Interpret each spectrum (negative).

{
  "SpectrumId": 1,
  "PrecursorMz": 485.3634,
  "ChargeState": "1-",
  "peak_list": {"97.066": [6, "C6H9O-"], "391.300": 4, "405.316": [8, "C29H41O-"], "407.332": [11, "C29H43O-"], "441.337": [10, "C29H45O3-"], "451.321": [38, "C30H43O3-"], "452.324": 4, "453.337": [100, "C30H45O3-"], "454.340": 10, "471.348": [5, "C30H47O4-"], "485.366": [20, "C31H49O4- precursor"]}
}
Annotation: C31H49O4-; most likely C31H50O4 as [M-H]-. No structure assigned. Class: Prenol lipids. Estimated probability 0.99. Energy setting: 27.5.

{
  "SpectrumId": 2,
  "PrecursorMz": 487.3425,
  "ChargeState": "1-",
  "peak_list": {"223.206": [2, "C15H27O-"], "399.363": [4, "C28H47O-"], "407.333": 1, "425.345": [2, "C29H45O2-"], "443.353": [38, "C29H47O3-"], "444.357": 4, "469.330": 2, "487.342": [100, "C30H47O5- precursor"]}
}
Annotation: Ion formula C30H47O5-; adduct and structure open. Estimated probability 1.00. Energy setting: 27.5.

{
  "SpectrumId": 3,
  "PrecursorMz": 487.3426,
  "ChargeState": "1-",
  "peak_list": {"449.305": 5, "467.316": 13, "469.332": [100, "C30H45O4-"], "470.335": 11}
}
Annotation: Ion formula C30H47O5-; adduct and structure open. Estimated probability 1.00. Energy setting: 27.5.

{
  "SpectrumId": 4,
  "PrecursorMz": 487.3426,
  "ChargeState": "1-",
  "peak_list": {"261.186": [1, "C17H25O2-"], "273.186": [1, "C18H25O2-"], "393.279": 1, "395.295": [1, "C27H39O2-"], "397.310": 3, "407.296": [1, "C28H39O2-"], "409.311": [2, "C28H41O2-"], "411.290": [1, "C27H39O3-"], "413.340": 1, "423.328": [2, "C29H43O2-"], "425.348": 1, "427.322": [4, "C28H43O3-"], "441.338": [2, "C29H45O3-"], "443.354": [2, "C29H47O3-"], "469.334": [1, "C30H45O4-"], "487.342": [100, "C30H47O5- precursor"]}
}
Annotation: Ion formula C30H47O5-; adduct and structure open. Estimated probability 1.00. Energy setting: 27.5.

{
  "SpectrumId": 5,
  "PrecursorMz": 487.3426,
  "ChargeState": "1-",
  "peak_list": {"60.993": 1, "379.300": 1, "391.301": [1, "C28H39O-"], "393.280": [2, "C27H37O2-"], "407.335": 2, "409.311": [16, "C28H41O2-"], "410.313": 1, "425.343": [11, "C29H45O2-"], "426.348": 1, "441.337": 1, "469.332": [5, "C30H45O4-"], "487.342": [100, "C30H47O5- precursor"]}
}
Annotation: Ion formula C30H47O5-; adduct and structure open. Estimated probability 1.00. Energy setting: 27.5.

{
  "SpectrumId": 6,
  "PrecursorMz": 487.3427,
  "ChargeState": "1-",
  "peak_list": {"57.034": [2, "C3H5O-"], "59.014": [2, "C2H3O2-"], "61.988": 2, "82.116": 1, "97.066": [1, "C6H9O-"], "207.175": [7, "C14H23O-"], "261.149": [2, "C16H21O3-"], "279.159": 2, "286.192": 1, "304.291": 1, "413.342": [1, "C28H45O2-"], "423.327": [2, "C29H43O2-"], "425.342": [3, "C29H45O2-"], "441.336": 3, "443.354": [4, "C29H47O3-"], "451.327": 1, "454.307": 1, "455.345": 1, "459.346": 4, "469.333": [2, "C30H45O4-"], "472.324": 1, "487.343": [100, "C30H47O5- precursor"]}
}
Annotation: Ion formula C30H47O5-; adduct and structure open. Estimated probability 0.99. Energy setting: 27.5.

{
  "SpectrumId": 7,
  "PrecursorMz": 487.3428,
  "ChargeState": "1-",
  "peak_list": {"59.014": [2, "C2H3O2-"], "60.993": [6, "CHO3-"], "97.066": [4, "C6H9O-"], "191.144": [8, "C13H19O-"], "203.143": 3, "221.155": [10, "C14H21O2-"], "391.302": [2, "C28H39O-"], "393.280": [3, "C27H37O2-"], "405.318": [7, "C29H41O-"], "407.334": [11, "C29H43O-"], "409.311": [18, "C28H41O2-"], "423.328": [5, "C29H43O2-"], "425.342": [16, "C29H45O2-"], "437.304": 2, "439.324": [2, "C29H43O3-"], "441.337": [24, "C29H45O3-"], "442.341": 2, "451.322": [4, "C30H43O3-"], "453.336": 12, "467.316": 17, "469.332": [6, "C30H45O4-"], "487.343": [100, "C30H47O5- precursor"]}
}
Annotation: Ion formula C30H47O5-; adduct and structure open. Estimated probability 1.00. Energy setting: 27.5.

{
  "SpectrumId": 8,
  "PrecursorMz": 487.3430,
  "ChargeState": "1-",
  "peak_list": {"57.034": [1, "C3H5O-"], "59.014": [1, "C2H3O2-"], "71.050": [3, "C4H7O-"], "95.050": [1, "C6H7O-"], "97.066": [2, "C6H9O-"], "109.066": 1, "123.082": 1, "163.076": [2, "C10H11O2-"], "187.149": [2, "C14H19-"], "189.128": [1, "C13H17O-"], "203.144": [2, "C14H19O-"], "205.159": [2, "C14H21O-"], "216.116": 1, "231.139": [9, "C15H19O2-"], "237.186": [1, "C15H25O2-"], "249.149": [18, "C15H21O3-"], "250.153": 1, "427.322": [6, "C28H43O3-"], "428.324": 1, "443.357": 3, "469.331": 1, "487.343": [100, "C30H47O5- precursor"]}
}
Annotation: Ion formula C30H47O5-; adduct and structure open. Estimated probability 0.99. Energy setting: 27.5.

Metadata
Study organism: Camellia sinensis
Instrument: Q Exactive
Dataset: Reference metabolome of Camellia sinensis, several tissues, redundant spectra removed
